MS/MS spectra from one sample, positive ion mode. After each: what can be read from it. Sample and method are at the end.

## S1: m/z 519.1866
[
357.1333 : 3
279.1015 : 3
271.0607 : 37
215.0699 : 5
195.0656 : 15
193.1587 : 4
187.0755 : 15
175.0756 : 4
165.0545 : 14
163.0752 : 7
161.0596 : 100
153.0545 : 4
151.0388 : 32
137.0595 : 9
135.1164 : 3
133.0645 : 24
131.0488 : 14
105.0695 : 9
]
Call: Ion formula C26H31O11+; adduct and structure open. (p = 0.98). RT = 8.9 min.
Peak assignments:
- 105.0695 C8H9+
- 131.0488 C9H7O+
- 133.0645 C9H9O+
- 137.0595 C8H9O2+
- 151.0388 C8H7O3+
- 161.0596 C10H9O2+
- 163.0752 C10H11O2+
- 165.0545 C9H9O3+
- 187.0755 C12H11O2+
- 215.0699 C13H11O3+

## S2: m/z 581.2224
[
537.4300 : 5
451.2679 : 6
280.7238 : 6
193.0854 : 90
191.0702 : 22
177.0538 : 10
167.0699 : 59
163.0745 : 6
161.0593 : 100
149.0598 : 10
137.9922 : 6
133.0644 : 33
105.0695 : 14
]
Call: Ion formula C28H37O13+; adduct and structure open. (p = 1.00). RT = 8.9 min.
Peak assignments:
- 105.0695 C8H9+
- 133.0644 C9H9O+
- 149.0598 C9H9O2+
- 161.0593 C10H9O2+
- 163.0745 C10H11O2+
- 167.0699 C9H11O3+
- 177.0538 C10H9O3+
- 191.0702 C11H11O3+
- 193.0854 C11H13O3+

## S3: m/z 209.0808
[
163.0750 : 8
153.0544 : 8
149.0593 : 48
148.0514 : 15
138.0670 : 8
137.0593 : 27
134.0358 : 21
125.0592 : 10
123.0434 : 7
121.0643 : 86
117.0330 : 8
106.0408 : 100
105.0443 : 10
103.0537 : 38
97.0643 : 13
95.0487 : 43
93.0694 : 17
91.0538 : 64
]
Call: Ion formula C11H13O4+; adduct and structure open. (p = 1.00). RT = 8.9 min.
Peak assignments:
- 91.0538 C7H7+
- 93.0694 C7H9+
- 95.0487 C6H7O+
- 97.0643 C6H9O+
- 103.0537 C8H7+
- 106.0408 C7H6O+•
- 117.0330 C8H5O+
- 121.0643 C8H9O+
- 123.0434 C7H7O2+
- 125.0592 C7H9O2+
- 134.0358 C8H6O2+•
- 137.0593 C8H9O2+
- 148.0514 C9H8O2+•
- 149.0593 C9H9O2+
- 153.0544 C8H9O3+
- 163.0750 C10H11O2+

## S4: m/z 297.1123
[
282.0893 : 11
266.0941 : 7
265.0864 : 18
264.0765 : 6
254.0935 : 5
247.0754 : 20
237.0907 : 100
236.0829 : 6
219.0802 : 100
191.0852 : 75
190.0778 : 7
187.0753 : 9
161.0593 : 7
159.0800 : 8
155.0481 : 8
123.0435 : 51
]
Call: Ion formula C18H17O4+; adduct and structure open. (p = 0.99). RT = 8.9 min.
Peak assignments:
- 123.0435 C7H7O2+
- 155.0481 C11H7O+
- 159.0800 C11H11O+
- 161.0593 C10H9O2+
- 187.0753 C12H11O2+
- 191.0852 C15H11+
- 219.0802 C16H11O+
- 237.0907 C16H13O2+
- 247.0754 C17H11O2+
Possible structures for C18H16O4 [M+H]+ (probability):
- COC(=O)C=Cc1ccc(C=Cc2ccc(O)c(O)c2)cc1 29%
- not listed 71%

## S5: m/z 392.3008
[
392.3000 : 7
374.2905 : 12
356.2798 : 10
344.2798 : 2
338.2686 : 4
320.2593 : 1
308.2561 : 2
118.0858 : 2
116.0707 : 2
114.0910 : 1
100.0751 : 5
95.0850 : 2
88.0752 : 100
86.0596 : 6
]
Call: C20H42NO6+; most likely C20H41NO6 as [M+H]+. No structure assigned. (p = 0.90). RT = 8.9 min.
Peak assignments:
- 86.0596 C4H8NO+
- 88.0752 C4H10NO+
- 100.0751 C5H10NO+
- 338.2686 C20H36NO3+
- 392.3000 C20H42NO6+ precursor

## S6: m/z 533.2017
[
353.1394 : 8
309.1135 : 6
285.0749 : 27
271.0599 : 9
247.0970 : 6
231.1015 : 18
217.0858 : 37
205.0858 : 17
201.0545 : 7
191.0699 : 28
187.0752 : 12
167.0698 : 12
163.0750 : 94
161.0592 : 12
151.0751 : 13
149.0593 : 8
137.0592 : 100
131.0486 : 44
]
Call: Ion formula C27H33O11+; adduct and structure open. (p = 0.95). RT = 9.0 min.
Peak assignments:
- 131.0486 C9H7O+
- 137.0592 C8H9O2+
- 149.0593 C9H9O2+
- 151.0751 C9H11O2+
- 161.0592 C10H9O2+
- 163.0750 C10H11O2+
- 167.0698 C9H11O3+
- 187.0752 C12H11O2+
- 191.0699 C11H11O3+
- 201.0545 C12H9O3+
- 205.0858 C12H13O3+
- 217.0858 C13H13O3+
- 231.1015 C14H15O3+
- 271.0599 C15H11O5+
- 285.0749 C16H13O5+

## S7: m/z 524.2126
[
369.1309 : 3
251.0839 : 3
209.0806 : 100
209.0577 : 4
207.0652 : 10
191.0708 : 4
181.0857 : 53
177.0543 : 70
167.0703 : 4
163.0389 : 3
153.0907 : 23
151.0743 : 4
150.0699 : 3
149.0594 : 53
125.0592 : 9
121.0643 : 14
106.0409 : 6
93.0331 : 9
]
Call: C25H34NO11+; most likely C25H30O11 as [M+NH4]+. No structure assigned. (p = 0.91). RT = 9.0 min.
Peak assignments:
- 93.0331 C6H5O+
- 121.0643 C8H9O+
- 125.0592 C7H9O2+
- 149.0594 C9H9O2+
- 153.0907 C9H13O2+
- 167.0703 C9H11O3+
- 177.0543 C10H9O3+
- 181.0857 C10H13O3+
- 207.0652 C11H11O4+
- 209.0806 C11H13O4+

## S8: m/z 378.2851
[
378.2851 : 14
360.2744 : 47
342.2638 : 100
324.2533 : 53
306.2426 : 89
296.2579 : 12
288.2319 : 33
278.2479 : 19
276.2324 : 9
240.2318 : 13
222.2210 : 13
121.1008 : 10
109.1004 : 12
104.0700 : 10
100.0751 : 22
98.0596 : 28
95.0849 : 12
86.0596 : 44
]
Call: C19H40NO6+; most likely C19H39NO6 as [M+H]+. No structure assigned. (p = 0.97). RT = 9.0 min.
Peak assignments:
- 86.0596 C4H8NO+
- 95.0849 C7H11+
- 98.0596 C5H8NO+
- 100.0751 C5H10NO+
- 104.0700 C4H10NO2+
- 109.1004 C8H13+
- 121.1008 C9H13+
- 240.2318 C15H30NO+
- 278.2479 C18H32NO+
- 288.2319 C19H30NO+
- 296.2579 C18H34NO2+
- 306.2426 C19H32NO2+
- 342.2638 C19H36NO4+
- 378.2851 C19H40NO6+ precursor
Possible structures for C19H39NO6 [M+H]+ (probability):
- OCCCCC(O)CCCCCCCCC(O)C1NC(CO)C(O)C1O (in silico) 6%
- OCCCC(O)CCCCCCCCCC(O)C1NC(CO)C(O)C1O (in silico) 4%
- not listed 90%

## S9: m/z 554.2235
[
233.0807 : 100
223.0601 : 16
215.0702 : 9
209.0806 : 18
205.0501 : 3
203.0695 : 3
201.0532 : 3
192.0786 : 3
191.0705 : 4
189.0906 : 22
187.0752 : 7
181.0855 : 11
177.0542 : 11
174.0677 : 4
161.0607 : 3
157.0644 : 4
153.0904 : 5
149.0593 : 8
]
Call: C26H36NO12+; most likely C26H32O12 as [M+NH4]+. No structure assigned. (p = 0.93). RT = 9.0 min.
Peak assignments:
- 149.0593 C9H9O2+
- 153.0904 C9H13O2+
- 177.0542 C10H9O3+
- 181.0855 C10H13O3+
- 187.0752 C12H11O2+
- 189.0906 C12H13O2+
- 209.0806 C11H13O4+
- 215.0702 C13H11O3+
- 223.0601 C11H11O5+
- 233.0807 C13H13O4+

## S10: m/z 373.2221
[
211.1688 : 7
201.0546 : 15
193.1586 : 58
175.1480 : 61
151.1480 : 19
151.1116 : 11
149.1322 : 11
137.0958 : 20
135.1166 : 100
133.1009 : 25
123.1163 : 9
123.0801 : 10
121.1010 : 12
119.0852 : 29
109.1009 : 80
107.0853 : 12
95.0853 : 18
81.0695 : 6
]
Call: C19H33O7+; most likely C19H32O7 as [M+H]+. No structure assigned. (p = 0.83). RT = 9.0 min.
Peak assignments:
- 81.0695 C6H9+
- 95.0853 C7H11+
- 107.0853 C8H11+
- 109.1009 C8H13+
- 119.0852 C9H11+
- 121.1010 C9H13+
- 123.0801 C8H11O+
- 123.1163 C9H15+
- 133.1009 C10H13+
- 135.1166 C10H15+
- 137.0958 C9H13O+
- 149.1322 C11H17+
- 151.1116 C10H15O+
- 151.1480 C11H19+
- 175.1480 C13H19+
- 193.1586 C13H21O+
- 201.0546 C12H9O3+
- 211.1688 C13H23O2+

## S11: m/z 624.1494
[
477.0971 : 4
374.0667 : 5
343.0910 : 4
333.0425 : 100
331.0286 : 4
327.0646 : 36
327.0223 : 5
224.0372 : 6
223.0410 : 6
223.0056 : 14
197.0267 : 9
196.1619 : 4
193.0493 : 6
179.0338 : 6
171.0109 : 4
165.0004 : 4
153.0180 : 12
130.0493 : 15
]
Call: Ion formula C26H30N3O13S+; adduct and structure open. (p = 0.95). RT = 9.1 min.
Peak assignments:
- 130.0493 C5H8NO3+
- 153.0180 C7H5O4+
- 171.0109 C7H7O3S+
- 179.0338 C9H7O4+
- 193.0493 C10H9O4+
- 197.0267 C9H9O3S+
- 223.0056 C10H7O4S+
- 224.0372 C10H10NO3S+
- 327.0223 C6H15O13S+
- 327.0646 C21H11O4+
- 331.0286 C12H11O11+
- 333.0425 C16H13O6S+
- 343.0910 C17H15N2O6+
- 374.0667 C9H16N3O13+

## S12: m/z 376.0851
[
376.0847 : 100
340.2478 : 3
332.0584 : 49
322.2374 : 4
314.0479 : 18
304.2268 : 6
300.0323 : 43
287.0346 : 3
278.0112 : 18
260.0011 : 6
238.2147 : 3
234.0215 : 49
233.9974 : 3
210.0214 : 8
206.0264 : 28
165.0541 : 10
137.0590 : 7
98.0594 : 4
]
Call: Ion formula probably C18H18NO6S+. (p = 0.51). RT = 9.1 min.
Peak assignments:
- 98.0594 C5H8NO+
- 137.0590 C8H9O2+
- 165.0541 C9H9O3+
- 206.0264 C10H8NO2S+
- 210.0214 C9H8NO3S+
- 234.0215 C11H8NO3S+
- 278.0112 C12H8NO5S+
- 300.0323 C15H10NO4S+
- 314.0479 C16H12NO4S+
- 332.0584 C16H14NO5S+
- 376.0847 C18H18NO6S+ precursor

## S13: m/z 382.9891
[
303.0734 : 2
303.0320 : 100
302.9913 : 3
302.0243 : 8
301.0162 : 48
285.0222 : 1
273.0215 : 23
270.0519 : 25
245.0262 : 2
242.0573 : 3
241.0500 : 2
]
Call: C15H11O8S2+; most likely C15H10O8S2 as [M+H]+. No structure assigned. (p = 0.91). RT = 9.1 min.
Peak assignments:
- 270.0519 C15H10O5+•
- 273.0215 C14H9O4S+
- 301.0162 C15H9O5S+
- 303.0320 C15H11O5S+

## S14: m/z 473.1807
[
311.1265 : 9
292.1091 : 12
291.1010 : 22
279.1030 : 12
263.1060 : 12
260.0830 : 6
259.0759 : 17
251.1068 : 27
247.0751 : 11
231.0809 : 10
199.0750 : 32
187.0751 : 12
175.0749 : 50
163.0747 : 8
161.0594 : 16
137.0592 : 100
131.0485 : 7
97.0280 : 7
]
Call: Ion formula C25H29O9+; adduct and structure open. (p = 0.99). RT = 9.2 min.
Peak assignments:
- 97.0280 C5H5O2+
- 131.0485 C9H7O+
- 137.0592 C8H9O2+
- 161.0594 C10H9O2+
- 163.0747 C10H11O2+
- 175.0749 C11H11O2+
- 187.0751 C12H11O2+
- 199.0750 C13H11O2+
- 247.0751 C17H11O2+
- 251.1068 C17H15O2+
- 263.1060 C18H15O2+
- 291.1010 C19H15O3+
- 292.1091 C19H16O3+•
- 311.1265 C19H19O4+

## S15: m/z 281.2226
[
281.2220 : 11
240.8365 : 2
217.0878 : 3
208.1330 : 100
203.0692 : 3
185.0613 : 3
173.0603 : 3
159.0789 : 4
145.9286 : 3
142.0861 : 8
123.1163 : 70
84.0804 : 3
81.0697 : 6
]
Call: C16H29N2O2+; most likely C16H28N2O2 as [M+H]+. No structure assigned. (p = 0.96). RT = 9.2 min.
Peak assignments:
- 81.0697 C6H9+
- 123.1163 C9H15+
- 142.0861 C7H12NO2+
- 208.1330 C12H18NO2+
- 281.2220 C16H29N2O2+ precursor
Possible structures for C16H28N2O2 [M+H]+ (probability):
- CC(C)C1CC(=O)N(C2CC(C)(C)NC(C)(C)C2)C1=O 23%
- CCCC1CC(=O)N(C2CC(C)(C)NC(C)(C)C2)C1=O 8%
- not listed 69%

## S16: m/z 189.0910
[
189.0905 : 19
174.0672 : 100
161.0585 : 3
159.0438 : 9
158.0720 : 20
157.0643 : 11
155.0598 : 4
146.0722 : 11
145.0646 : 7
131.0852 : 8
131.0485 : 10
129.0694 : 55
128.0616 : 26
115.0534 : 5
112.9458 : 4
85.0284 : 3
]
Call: Ion formula C12H13O2+; adduct and structure open. (p = 1.00). RT = 9.2 min.
Peak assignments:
- 115.0534 C9H7+
- 128.0616 C10H8+•
- 129.0694 C10H9+
- 131.0485 C9H7O+
- 131.0852 C10H11+
- 145.0646 C10H9O+
- 146.0722 C10H10O+•
- 157.0643 C11H9O+
- 158.0720 C11H10O+•
- 159.0438 C10H7O2+
- 174.0672 C11H10O2+•
- 189.0905 C12H13O2+ precursor

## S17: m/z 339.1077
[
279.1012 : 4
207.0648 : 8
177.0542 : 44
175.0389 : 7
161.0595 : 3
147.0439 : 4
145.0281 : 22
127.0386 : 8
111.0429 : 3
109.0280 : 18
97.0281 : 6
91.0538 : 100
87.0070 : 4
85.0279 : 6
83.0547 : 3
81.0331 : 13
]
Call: Ion formula C16H19O8+; adduct and structure open. (p = 1.00). RT = 9.2 min.
Peak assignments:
- 81.0331 C5H5O+
- 85.0279 C4H5O2+
- 91.0538 C7H7+
- 97.0281 C5H5O2+
- 109.0280 C6H5O2+
- 127.0386 C6H7O3+
- 145.0281 C9H5O2+
- 175.0389 C10H7O3+
- 177.0542 C10H9O3+
- 207.0648 C11H11O4+

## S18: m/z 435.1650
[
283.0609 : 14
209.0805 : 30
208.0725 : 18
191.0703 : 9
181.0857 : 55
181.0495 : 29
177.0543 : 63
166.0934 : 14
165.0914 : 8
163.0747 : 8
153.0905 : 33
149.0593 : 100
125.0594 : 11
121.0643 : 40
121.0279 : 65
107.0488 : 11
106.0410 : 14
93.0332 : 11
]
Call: Ion formula C22H27O9+; adduct and structure open. (p = 0.94). RT = 9.3 min.
Peak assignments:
- 93.0332 C6H5O+
- 106.0410 C7H6O+•
- 107.0488 C7H7O+
- 121.0279 C7H5O2+
- 121.0643 C8H9O+
- 125.0594 C7H9O2+
- 149.0593 C9H9O2+
- 153.0905 C9H13O2+
- 163.0747 C10H11O2+
- 165.0914 C10H13O2+
- 177.0543 C10H9O3+
- 181.0495 C9H9O4+
- 181.0857 C10H13O3+
- 191.0703 C11H11O3+
- 208.0725 C11H12O4+•
- 209.0805 C11H13O4+
Possible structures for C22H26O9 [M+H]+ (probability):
- Inflatin D, COc1cc(=O)oc2c1C(OC1OC(C)C(C)c3oc(=O)cc(OC)c31)OC(C)C2C 12%
- not listed 88%

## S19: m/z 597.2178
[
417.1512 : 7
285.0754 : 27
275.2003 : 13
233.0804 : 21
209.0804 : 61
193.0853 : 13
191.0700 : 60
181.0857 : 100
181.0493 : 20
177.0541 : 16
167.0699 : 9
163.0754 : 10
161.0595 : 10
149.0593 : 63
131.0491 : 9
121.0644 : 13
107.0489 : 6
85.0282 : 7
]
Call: Ion formula C28H37O14+; adduct and structure open. (p = 1.00). RT = 9.3 min.
Peak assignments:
- 85.0282 C4H5O2+
- 107.0489 C7H7O+
- 121.0644 C8H9O+
- 131.0491 C9H7O+
- 149.0593 C9H9O2+
- 161.0595 C10H9O2+
- 163.0754 C10H11O2+
- 167.0699 C9H11O3+
- 177.0541 C10H9O3+
- 181.0493 C9H9O4+
- 181.0857 C10H13O3+
- 191.0700 C11H11O3+
- 193.0853 C11H13O3+
- 209.0804 C11H13O4+
- 233.0804 C13H13O4+
- 275.2003 C18H27O2+
- 285.0754 C16H13O5+

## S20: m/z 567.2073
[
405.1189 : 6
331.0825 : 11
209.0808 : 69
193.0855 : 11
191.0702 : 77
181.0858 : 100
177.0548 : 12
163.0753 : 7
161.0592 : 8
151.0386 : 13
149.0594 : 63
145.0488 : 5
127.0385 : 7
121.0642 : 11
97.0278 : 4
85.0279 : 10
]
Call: Ion formula C27H35O13+; adduct and structure open. (p = 0.99). RT = 9.4 min.
Peak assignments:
- 85.0279 C4H5O2+
- 121.0642 C8H9O+
- 127.0385 C6H7O3+
- 145.0488 C6H9O4+
- 149.0594 C9H9O2+
- 151.0386 C8H7O3+
- 161.0592 C10H9O2+
- 163.0753 C10H11O2+
- 177.0548 C10H9O3+
- 181.0858 C10H13O3+
- 191.0702 C11H11O3+
- 193.0855 C11H13O3+
- 209.0808 C11H13O4+

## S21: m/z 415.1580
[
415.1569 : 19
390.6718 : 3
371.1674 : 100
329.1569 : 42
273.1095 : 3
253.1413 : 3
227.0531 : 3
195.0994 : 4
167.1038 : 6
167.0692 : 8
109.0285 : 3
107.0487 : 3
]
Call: C17H28NaO10+; most likely C17H28O10 as [M+Na]+. No structure assigned. (p = 0.97). RT = 9.4 min.
Peak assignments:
- 167.0692 C9H11O3+
- 167.1038 C8H16NaO2+
- 329.1569 C14H26NaO7+
- 371.1674 C16H28NaO8+
- 415.1569 C17H28NaO10+ precursor

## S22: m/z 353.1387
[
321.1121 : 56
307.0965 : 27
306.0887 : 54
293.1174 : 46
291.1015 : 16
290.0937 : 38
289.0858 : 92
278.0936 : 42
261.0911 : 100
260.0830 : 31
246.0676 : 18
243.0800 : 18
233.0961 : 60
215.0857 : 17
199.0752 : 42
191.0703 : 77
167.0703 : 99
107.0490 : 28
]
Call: Ion formula C21H21O5+; adduct and structure open. (p = 1.00). RT = 9.4 min.
Peak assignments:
- 107.0490 C7H7O+
- 167.0703 C9H11O3+
- 191.0703 C11H11O3+
- 199.0752 C13H11O2+
- 215.0857 C17H11+
- 233.0961 C17H13O+
- 243.0800 C18H11O+
- 246.0676 C17H10O2+•
- 260.0830 C18H12O2+•
- 261.0911 C18H13O2+
- 278.0936 C18H14O3+•
- 289.0858 C19H13O3+
- 290.0937 C19H14O3+•
- 291.1015 C19H15O3+
- 307.0965 C19H15O4+
- 321.1121 C20H17O4+

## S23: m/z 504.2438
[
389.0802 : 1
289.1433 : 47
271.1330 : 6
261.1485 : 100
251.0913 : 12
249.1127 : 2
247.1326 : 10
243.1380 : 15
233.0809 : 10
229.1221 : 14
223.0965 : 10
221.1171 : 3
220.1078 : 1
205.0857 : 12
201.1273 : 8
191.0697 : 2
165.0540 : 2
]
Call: C23H38NO11+; most likely C23H34O11 as [M+NH4]+. No structure assigned. (p = 0.97). RT = 9.4 min.
Peak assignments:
- 201.1273 C14H17O+
- 205.0857 C12H13O3+
- 223.0965 C12H15O4+
- 229.1221 C15H17O2+
- 233.0809 C13H13O4+
- 243.1380 C16H19O2+
- 247.1326 C15H19O3+
- 251.0913 C13H15O5+
- 261.1485 C16H21O3+

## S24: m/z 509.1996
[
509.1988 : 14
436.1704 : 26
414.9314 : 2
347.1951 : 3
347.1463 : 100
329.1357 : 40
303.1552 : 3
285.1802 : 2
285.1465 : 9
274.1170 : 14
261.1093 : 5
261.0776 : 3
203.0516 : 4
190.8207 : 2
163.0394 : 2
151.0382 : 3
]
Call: C23H34NaO11+; most likely C23H34O11 as [M+Na]+. No structure assigned. (p = 0.91). RT = 9.4 min.
Peak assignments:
- 261.1093 C13H18NaO4+
- 274.1170 C14H19NaO4+•
- 329.1357 C17H22NaO5+
- 347.1463 C17H24NaO6+
- 436.1704 C22H28O9+•
- 509.1988 C23H34NaO11+ precursor

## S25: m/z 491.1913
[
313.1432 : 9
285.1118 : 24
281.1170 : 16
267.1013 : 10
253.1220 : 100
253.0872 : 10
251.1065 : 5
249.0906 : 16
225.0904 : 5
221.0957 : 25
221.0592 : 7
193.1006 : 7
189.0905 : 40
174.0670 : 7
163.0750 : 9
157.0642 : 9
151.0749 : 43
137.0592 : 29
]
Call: Ion formula probably C25H31O10+. (p = 0.78). RT = 9.5 min.
Peak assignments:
- 137.0592 C8H9O2+
- 151.0749 C9H11O2+
- 157.0642 C11H9O+
- 163.0750 C10H11O2+
- 189.0905 C12H13O2+
- 193.1006 C15H13+
- 221.0592 C15H9O2+
- 221.0957 C16H13O+
- 225.0904 C15H13O2+
- 249.0906 C17H13O2+
- 251.1065 C17H15O2+
- 253.1220 C17H17O2+
- 267.1013 C17H15O3+
- 281.1170 C18H17O3+
- 285.1118 C17H17O4+
- 313.1432 C19H21O4+

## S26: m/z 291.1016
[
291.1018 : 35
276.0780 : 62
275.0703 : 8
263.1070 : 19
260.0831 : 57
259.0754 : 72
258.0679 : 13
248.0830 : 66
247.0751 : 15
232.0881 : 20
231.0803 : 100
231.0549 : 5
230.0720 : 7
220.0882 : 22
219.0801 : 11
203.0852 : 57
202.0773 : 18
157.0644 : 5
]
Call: Ion formula C19H15O3+; adduct and structure open. (p = 1.00). RT = 9.5 min.
Peak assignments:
- 157.0644 C11H9O+
- 202.0773 C16H10+•
- 203.0852 C16H11+
- 219.0801 C16H11O+
- 220.0882 C16H12O+•
- 231.0803 C17H11O+
- 232.0881 C17H12O+•
- 247.0751 C17H11O2+
- 248.0830 C17H12O2+•
- 259.0754 C18H11O2+
- 260.0831 C18H12O2+•
- 275.0703 C18H11O3+
- 276.0780 C18H12O3+•
- 291.1018 C19H15O3+ precursor

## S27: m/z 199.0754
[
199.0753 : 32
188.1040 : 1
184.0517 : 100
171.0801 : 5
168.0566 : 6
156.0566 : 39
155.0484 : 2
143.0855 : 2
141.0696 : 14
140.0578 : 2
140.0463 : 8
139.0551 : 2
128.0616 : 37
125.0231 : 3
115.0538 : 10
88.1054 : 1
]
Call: Ion formula C13H11O2+; adduct and structure open. (p = 1.00). RT = 9.5 min.
Peak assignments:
- 115.0538 C9H7+
- 128.0616 C10H8+•
- 141.0696 C11H9+
- 156.0566 C11H8O+•
- 171.0801 C12H11O+
- 184.0517 C12H8O2+•
- 199.0753 C13H11O2+ precursor

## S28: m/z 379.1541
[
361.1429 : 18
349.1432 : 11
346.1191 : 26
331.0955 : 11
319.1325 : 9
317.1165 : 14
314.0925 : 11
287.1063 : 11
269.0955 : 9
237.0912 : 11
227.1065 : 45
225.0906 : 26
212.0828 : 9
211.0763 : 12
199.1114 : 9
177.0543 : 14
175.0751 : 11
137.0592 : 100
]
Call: Ion formula C23H23O5+; adduct and structure open. (p = 0.99). RT = 9.5 min.
Peak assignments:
- 137.0592 C8H9O2+
- 175.0751 C11H11O2+
- 177.0543 C10H9O3+
- 199.1114 C14H15O+
- 225.0906 C15H13O2+
- 227.1065 C15H15O2+
- 237.0912 C16H13O2+
- 269.0955 C20H13O+
- 287.1063 C20H15O2+
- 314.0925 C21H14O3+•
- 317.1165 C21H17O3+
- 319.1325 C21H19O3+
- 331.0955 C21H15O4+
- 346.1191 C22H18O4+•
- 349.1432 C22H21O4+
- 361.1429 C23H21O4+

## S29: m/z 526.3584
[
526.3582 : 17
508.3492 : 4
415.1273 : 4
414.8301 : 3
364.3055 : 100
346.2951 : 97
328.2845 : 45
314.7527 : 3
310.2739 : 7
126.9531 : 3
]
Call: C25H52NO10+; most likely C25H51NO10 as [M+H]+. No structure assigned. (p = 0.93). RT = 9.6 min.
Peak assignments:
- 328.2845 C19H38NO3+
- 346.2951 C19H40NO4+
- 364.3055 C19H42NO5+
- 526.3582 C25H52NO10+ precursor

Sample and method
Organism or sample type: Sorghum bicolor
Mass spectrometer: Orbitrap Fusion
Study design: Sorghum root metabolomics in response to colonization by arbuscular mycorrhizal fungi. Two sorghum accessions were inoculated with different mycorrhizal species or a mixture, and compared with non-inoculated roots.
Sample: strain: accession PI29; material: root; method: HSS T3 reversed-phase LC, positive ESI, Orbitrap Fusion
Study: Sorghum Root Metabolomics
